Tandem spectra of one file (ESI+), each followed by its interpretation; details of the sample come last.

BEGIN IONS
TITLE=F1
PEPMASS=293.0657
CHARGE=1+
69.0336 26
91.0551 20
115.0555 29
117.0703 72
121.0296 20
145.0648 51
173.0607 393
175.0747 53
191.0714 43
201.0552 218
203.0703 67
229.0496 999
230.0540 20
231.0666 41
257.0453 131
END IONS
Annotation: Ion C14H13O7+, likely [M+H]+ of C14H12O7; structure open. Observed at 0.6 min.
Assigned peaks: 117.0703 C9H9+; 145.0648 C10H9O+; 173.0607 C11H9O2+; 175.0747 C11H11O2+; 191.0714 C11H11O3+; 201.0552 C12H9O3+ (loss of C2H4O4); 203.0703 C12H11O3+ (loss of C2H2O4); 229.0496 C13H9O4+ (loss of CH2O2 + H2O); 231.0666 C13H11O4+ (loss of CH2O3); 257.0453 C14H9O5+ (loss of 2 H2O)

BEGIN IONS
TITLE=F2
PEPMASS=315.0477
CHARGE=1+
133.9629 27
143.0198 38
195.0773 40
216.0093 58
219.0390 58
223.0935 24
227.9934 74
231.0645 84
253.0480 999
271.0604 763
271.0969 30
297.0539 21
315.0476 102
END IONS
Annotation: Ion C14H12NaO7+, likely [M+Na]+ of C14H12O7; structure open. This ion alone may not settle the call. Observed at 0.6 min.
Assigned peaks: 219.0390 C13H8NaO2+ (loss of CH4O5); 253.0480 C13H10NaO4+ (loss of CH2O3); 315.0476 C14H12NaO7+ precursor

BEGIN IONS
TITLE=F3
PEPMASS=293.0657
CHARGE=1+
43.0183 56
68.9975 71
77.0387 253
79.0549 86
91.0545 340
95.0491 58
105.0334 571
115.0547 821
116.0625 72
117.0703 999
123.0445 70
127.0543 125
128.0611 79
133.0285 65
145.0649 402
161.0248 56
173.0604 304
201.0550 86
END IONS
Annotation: Ion C14H13O7+, likely [M+H]+ of C14H12O7; structure open. Observed at 0.6 min.
Assigned peaks: 43.0183 C2H3O+; 68.9975 C3HO2+; 77.0387 C6H5+; 79.0549 C6H7+; 91.0545 C7H7+; 95.0491 C6H7O+; 105.0334 C7H5O+; 115.0547 C9H7+; 117.0703 C9H9+; 123.0445 C7H7O2+; 127.0543 C10H7+; 133.0285 C8H5O2+; 145.0649 C10H9O+; 161.0248 C9H5O3+; 173.0604 C11H9O2+; 201.0550 C12H9O3+ (loss of C2H4O4)

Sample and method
Organism: Penicillium phoeniceum
MS platform: 6545 Q-TOF LC/MS
Medium: CY90
Time: 11 days
Genotype: wild type
Strain: DTO 259-B9
Extract: diluted in acetonitrile
Data set: Phoenicin switch: Penicillium atrosanguineum on various growth media dataset 2
